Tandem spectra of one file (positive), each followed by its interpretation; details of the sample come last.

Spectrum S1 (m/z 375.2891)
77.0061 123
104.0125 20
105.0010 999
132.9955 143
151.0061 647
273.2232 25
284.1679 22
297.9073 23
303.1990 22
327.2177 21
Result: Unknown. Retention time: 11.5 min.

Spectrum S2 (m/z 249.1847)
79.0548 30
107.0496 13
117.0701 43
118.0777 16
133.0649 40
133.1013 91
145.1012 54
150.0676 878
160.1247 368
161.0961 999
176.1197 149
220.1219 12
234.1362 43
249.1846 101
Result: Composition C16H25O2+; not identified further. Possibly formed in the source. Retention time: 11.4 min.
Peak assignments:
  117.0701 C9H9+
  133.1013 C10H13+
  145.1012 C11H13+
  150.0676 C9H10O2+•
  160.1247 C12H16+•
  161.0961 C11H13O+
  176.1197 C12H16O+•
  249.1846 precursor

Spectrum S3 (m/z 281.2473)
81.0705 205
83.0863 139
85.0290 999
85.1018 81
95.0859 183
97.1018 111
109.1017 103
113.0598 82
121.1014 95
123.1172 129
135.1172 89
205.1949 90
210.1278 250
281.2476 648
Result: Composition C18H33O2+; not identified further. Retention time: 11.3 min.
Peak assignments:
  81.0705 C6H9+
  83.0863 C6H11+
  85.0290 C4H5O2+
  85.1018 C6H13+
  95.0859 C7H11+
  97.1018 C7H13+
  109.1017 C8H13+
  113.0598 C6H9O2+
  121.1014 C9H13+
  123.1172 C9H15+
  135.1172 C10H15+
  205.1949 C15H25+
  281.2476 precursor

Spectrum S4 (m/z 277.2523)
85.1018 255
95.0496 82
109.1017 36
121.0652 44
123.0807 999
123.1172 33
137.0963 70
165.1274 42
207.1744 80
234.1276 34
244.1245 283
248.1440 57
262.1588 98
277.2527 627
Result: Composition C19H33O+; not identified further. Retention time: 11.3 min.
Peak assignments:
  85.1018 C6H13+
  95.0496 C6H7O+
  121.0652 C8H9O+
  123.0807 C8H11O+
  137.0963 C9H13O+
  165.1274 C11H17O+
  207.1744 C14H23O+
  277.2527 precursor

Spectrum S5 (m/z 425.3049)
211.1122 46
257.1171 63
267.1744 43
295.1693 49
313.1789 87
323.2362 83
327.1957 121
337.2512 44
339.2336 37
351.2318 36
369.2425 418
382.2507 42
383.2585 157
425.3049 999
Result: Composition C28H41O3+; not identified further. Retention time: 11.9 min.
Peak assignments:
  211.1122 C15H15O+
  257.1171 C16H17O3+
  267.1744 C19H23O+
  295.1693 C20H23O2+
  327.1957 C21H27O3+
  339.2336 C23H31O2+
  351.2318 C24H31O2+
  369.2425 C24H33O3+
  383.2585 C25H35O3+
  425.3049 precursor

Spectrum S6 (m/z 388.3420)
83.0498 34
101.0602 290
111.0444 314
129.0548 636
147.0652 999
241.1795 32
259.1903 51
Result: Composition C22H46NO4+; not identified further. Retention time: 11.9 min.
Peak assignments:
  101.0602 C5H9O2+
  111.0444 C6H7O2+
  129.0548 C6H9O3+
  147.0652 C6H11O4+
  259.1903 C14H27O4+

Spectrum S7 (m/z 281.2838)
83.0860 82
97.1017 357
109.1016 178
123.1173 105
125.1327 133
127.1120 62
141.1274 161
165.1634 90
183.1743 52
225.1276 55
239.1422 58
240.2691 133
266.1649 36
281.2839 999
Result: Composition C19H37O+; not identified further. Retention time: 11.9 min.
Peak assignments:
  83.0860 C6H11+
  97.1017 C7H13+
  109.1016 C8H13+
  123.1173 C9H15+
  125.1327 C9H17+
  127.1120 C8H15O+
  141.1274 C9H17O+
  165.1634 C12H21+
  183.1743 C12H23O+
  281.2839 precursor

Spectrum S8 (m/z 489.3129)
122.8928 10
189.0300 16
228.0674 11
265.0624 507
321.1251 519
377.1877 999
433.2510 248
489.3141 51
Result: C29H46O4P+; most likely C29H45O4P as [M+H]+. No structure assigned. Retention time: 11.9 min.
Peak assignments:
  265.0624 C13H14O4P+
  321.1251 C17H22O4P+
  377.1877 C21H30O4P+
  433.2510 C25H38O4P+
  489.3141 precursor
Chance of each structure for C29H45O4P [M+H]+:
  bis(2,4-ditert-butylphenyl) methyl phosphate, COP(=O)(Oc1ccc(C(C)(C)C)cc1C(C)(C)C)Oc1ccc(C(C)(C)C)cc1C(C)(C)C (0.30)
  Cc1cc(C(C)(C)C)c(OP(=O)(O)Oc2ccc(C(C)(C)C)cc2C(C)(C)C)c(C(C)(C)C)c1 (in silico) (0.08)
  other (0.62)

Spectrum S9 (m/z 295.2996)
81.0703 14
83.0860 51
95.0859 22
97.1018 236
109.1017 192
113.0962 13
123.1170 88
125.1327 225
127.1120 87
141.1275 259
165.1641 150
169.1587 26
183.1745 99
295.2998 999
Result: Composition C20H39O+; not identified further. Retention time: 12.0 min.
Peak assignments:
  81.0703 C6H9+
  83.0860 C6H11+
  95.0859 C7H11+
  97.1018 C7H13+
  109.1017 C8H13+
  113.0962 C7H13O+
  123.1170 C9H15+
  125.1327 C9H17+
  127.1120 C8H15O+
  141.1275 C9H17O+
  165.1641 C12H21+
  169.1587 C11H21O+
  183.1745 C12H23O+
  295.2998 precursor

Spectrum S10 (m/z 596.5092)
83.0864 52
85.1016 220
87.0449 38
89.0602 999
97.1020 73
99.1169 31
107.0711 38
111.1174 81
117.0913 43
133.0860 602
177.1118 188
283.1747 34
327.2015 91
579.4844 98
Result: C32H70NO8+; most likely C32H66O8 as [M+NH4]+. No structure assigned. Likely class: Organooxygen compounds. Retention time: 12.6 min.
Peak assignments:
  83.0864 C6H11+
  85.1016 C6H13+
  97.1020 C7H13+
  111.1174 C8H15+
  117.0913 C6H13O2+
  327.2015 C14H31O8+
  579.4844 C32H67O8+
Chance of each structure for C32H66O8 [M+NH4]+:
  CCCCCCCCCCCCCCCCCCOCCOCCOCCOCCOCCOCCOCCO (0.51)
  other (0.49)

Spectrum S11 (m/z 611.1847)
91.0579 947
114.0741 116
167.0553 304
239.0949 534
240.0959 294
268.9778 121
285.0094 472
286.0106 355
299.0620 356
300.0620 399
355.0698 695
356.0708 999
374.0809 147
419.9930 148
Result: Unknown. Retention time: 12.3 min.

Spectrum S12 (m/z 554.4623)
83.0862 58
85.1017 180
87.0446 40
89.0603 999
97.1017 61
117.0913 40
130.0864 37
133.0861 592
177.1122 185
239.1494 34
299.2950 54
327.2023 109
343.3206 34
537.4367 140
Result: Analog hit: Polidocanol | CCCCCCCCCCCCOCCOCCOCCOCCOCCOCCOCCOCCOCCO | [M+NH4]+ | delta -46.0055 | -CH2O2. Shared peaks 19, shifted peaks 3. Formula C29H60O8, [M+NH4]+. Treat the relationship as a lead only. Retention time: 11.6 min.
Peak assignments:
  83.0862 C6H11+
  85.1017 C6H13+
  87.0446 C4H7O2+
  97.1017 C7H13+
  117.0913 C6H13O2+
  239.1494 C10H23O6+
  327.2023 C14H31O8+
  537.4367 C29H61O8+

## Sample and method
Source given for the study: environmental samples
Acquired on: Q Exactive
Setting: surface seawater, pier
Method: acidic mobile phase
Material: seawater dissolved organic matter
Title: 2D-DOM I
Keywords: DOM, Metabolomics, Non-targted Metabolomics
